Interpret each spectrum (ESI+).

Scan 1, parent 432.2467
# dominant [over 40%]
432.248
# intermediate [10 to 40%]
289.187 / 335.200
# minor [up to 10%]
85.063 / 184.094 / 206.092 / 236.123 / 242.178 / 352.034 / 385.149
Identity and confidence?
Ion C21H35N3NaO5+, likely [M+Na]+ of C21H35N3O5; structure open. This ion alone may not settle the call. Retention time: 262 s.
Peaks:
  432.248 = C21H35N3NaO5+ precursor
  289.187 = C15H26N2NaO2+

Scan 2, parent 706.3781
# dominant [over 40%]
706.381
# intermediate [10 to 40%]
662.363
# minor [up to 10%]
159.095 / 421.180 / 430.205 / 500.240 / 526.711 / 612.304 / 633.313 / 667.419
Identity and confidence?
Ion C36H53N5NaO8+, likely [M+Na]+ of C36H53N5O8; structure open. Class: Carboxylic acids and derivatives. This ion alone may not settle the call. Retention time: 257 s.
Peaks:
  706.381 = C36H53N5NaO8+ precursor
  633.313 = C34H46N2NaO8+ (loss of C2H7N3)

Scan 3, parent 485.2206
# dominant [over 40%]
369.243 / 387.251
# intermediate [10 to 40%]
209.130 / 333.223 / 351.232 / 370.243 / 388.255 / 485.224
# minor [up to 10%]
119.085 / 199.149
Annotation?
The ion is C24H37O8S+. Class: Steroids and steroid derivatives. Retention time: 263 s.
Peaks:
  485.224 = C24H37O8S+ precursor
  387.251 = C24H35O4+ (loss of H2O4S)
  369.243 = C21H37O3S+
  351.232 = C21H35O2S+
  333.223 = C21H33OS+
  209.130 = C16H17+
  199.149 = C15H19+
  119.085 = C9H11+

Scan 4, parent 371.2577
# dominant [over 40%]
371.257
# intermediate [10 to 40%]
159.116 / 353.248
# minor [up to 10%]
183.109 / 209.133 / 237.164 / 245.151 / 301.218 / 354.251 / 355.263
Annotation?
The ion is C24H35O3+. Retention time: 279 s.
Peaks:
  371.257 = C24H35O3+ precursor
  353.248 = C24H33O2+ (loss of H2O)
  301.218 = C20H29O2+ (loss of C4H6O)
  245.151 = C16H21O2+
  237.164 = C18H21+
  209.133 = C16H17+
  159.116 = C12H15+

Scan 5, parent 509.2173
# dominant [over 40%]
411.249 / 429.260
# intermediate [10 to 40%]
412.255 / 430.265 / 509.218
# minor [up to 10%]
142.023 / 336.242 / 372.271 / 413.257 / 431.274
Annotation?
Ion C24H38NaO8S+, likely [M+Na]+ of C24H38O8S; structure open. Retention time: 280 s.
Peaks:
  509.218 = C24H38NaO8S+ precursor
  429.260 = C24H38NaO5+ (loss of SO3)
  411.249 = C24H36NaO4+ (loss of H2O4S)
Candidates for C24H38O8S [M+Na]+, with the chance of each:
  CC(CCC(=O)O)C1CCC2C3C(O)CC4CC(OS(=O)(=O)O)CCC4(C)C3CC(=O)C12C (in silico), p=13%
  CC(CCC(=O)O)C1CCC2C3C(OS(=O)(=O)O)CC4CC(=O)CCC4(C)C3CC(O)C12C, p=13%
  CC(CCC(=O)O)C1CCC2C3C(=O)CC4CC(O)CCC4(C)C3CC(OS(=O)(=O)O)C12C (in silico), p=3%
  something else, p=71%

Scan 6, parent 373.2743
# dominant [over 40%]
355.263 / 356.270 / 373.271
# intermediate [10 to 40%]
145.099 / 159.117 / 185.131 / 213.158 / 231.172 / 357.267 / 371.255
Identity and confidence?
The ion is C24H37O3+. Retention time: 268 s.
Peaks:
  373.271 = C24H37O3+ precursor
  355.263 = C24H35O2+ (loss of H2O)
  231.172 = C16H23O+
  185.131 = C14H17+
  159.117 = C12H15+

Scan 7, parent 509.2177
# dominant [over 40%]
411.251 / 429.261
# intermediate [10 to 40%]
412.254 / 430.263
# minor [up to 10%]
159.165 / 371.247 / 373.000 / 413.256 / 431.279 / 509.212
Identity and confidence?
Ion C24H38NaO8S+, likely [M+Na]+ of C24H38O8S; structure open. Retention time: 278 s.
Peaks:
  509.212 = C24H38NaO8S+ precursor
  429.261 = C24H38NaO5+ (loss of SO3)
  411.251 = C24H36NaO4+ (loss of H2O4S)
Candidates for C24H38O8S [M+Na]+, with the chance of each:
  CC(CCC(=O)O)C1CCC2C3C(O)CC4CC(OS(=O)(=O)O)CCC4(C)C3CC(=O)C12C (in silico), p=13%
  CC(CCC(=O)O)C1CCC2C3C(OS(=O)(=O)O)CC4CC(=O)CCC4(C)C3CC(O)C12C, p=13%
  CC(CCC(=O)O)C1CCC2C3C(=O)CC4CC(O)CCC4(C)C3CC(OS(=O)(=O)O)C12C (in silico), p=3%
  something else, p=71%

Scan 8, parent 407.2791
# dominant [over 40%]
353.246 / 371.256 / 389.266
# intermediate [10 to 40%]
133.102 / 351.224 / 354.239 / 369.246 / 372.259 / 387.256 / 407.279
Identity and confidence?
The ion is C24H39O5+. Retention time: 258 s.
Peaks:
  407.279 = C24H39O5+ precursor
  389.266 = C24H37O4+ (loss of H2O)
  371.256 = C24H35O3+ (loss of 2 H2O)
  353.246 = C24H33O2+ (loss of 3 H2O)
  133.102 = C10H13+

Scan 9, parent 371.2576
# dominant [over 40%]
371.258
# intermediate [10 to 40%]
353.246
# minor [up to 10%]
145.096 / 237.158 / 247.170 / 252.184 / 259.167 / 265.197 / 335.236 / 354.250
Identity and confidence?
The ion is C24H35O3+. Retention time: 280 s.
Peaks:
  371.258 = C24H35O3+ precursor
  353.246 = C24H33O2+ (loss of H2O)
  335.236 = C24H31O+ (loss of 2 H2O)
  265.197 = C20H25+
  259.167 = C17H23O2+
  247.170 = C16H23O2+

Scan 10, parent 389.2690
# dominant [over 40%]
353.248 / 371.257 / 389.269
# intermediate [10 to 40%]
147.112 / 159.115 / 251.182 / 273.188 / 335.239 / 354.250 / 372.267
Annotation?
The ion is C24H37O4+. Class: Steroids and steroid derivatives. Retention time: 256 s.
Peaks:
  371.257 = C24H35O3+ (loss of H2O)
  353.248 = C24H33O2+ (loss of 2 H2O)
  335.239 = C24H31O+ (loss of 3 H2O)
Candidates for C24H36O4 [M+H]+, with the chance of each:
  3,12-Diketocholanic acid, CC(CCC(=O)O)C1CCC2C3CCC4CC(=O)CCC4(C)C3CC(=O)C12C, p=7%
  3,6-Diketocholanic acid, CC(CCC(=O)O)C1CCC2C3CC(=O)C4CC(=O)CCC4(C)C3CCC12C, p=3%
  something else, p=90%

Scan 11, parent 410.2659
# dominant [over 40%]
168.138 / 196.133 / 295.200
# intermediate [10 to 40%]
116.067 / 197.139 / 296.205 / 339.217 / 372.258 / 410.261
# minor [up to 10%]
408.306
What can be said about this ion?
Ion C21H36N3O5+, likely [M+H]+ of C21H35N3O5; structure open. Retention time: 263 s.
Peaks:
  410.261 = C21H36N3O5+ precursor
  339.217 = C19H31O5+ (loss of C2H5N3)
  295.200 = C16H27N2O3+
  196.133 = C11H18NO2+
  168.138 = C10H18NO+

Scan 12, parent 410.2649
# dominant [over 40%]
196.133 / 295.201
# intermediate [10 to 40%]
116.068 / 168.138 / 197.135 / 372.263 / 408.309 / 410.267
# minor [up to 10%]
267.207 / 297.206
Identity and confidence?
Ion C21H36N3O5+, likely [M+H]+ of C21H35N3O5; structure open. Retention time: 262 s.
Peaks:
  410.267 = C21H36N3O5+ precursor
  295.201 = C16H27N2O3+
  267.207 = C15H27N2O2+
  196.133 = C11H18NO2+
  168.138 = C10H18NO+

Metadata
Organism or sample type: Mus musculus
Instrument: maXis
Preparation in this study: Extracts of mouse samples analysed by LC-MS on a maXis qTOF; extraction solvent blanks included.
Genotype: Iga knockout
Model: MUP-uPA
Title: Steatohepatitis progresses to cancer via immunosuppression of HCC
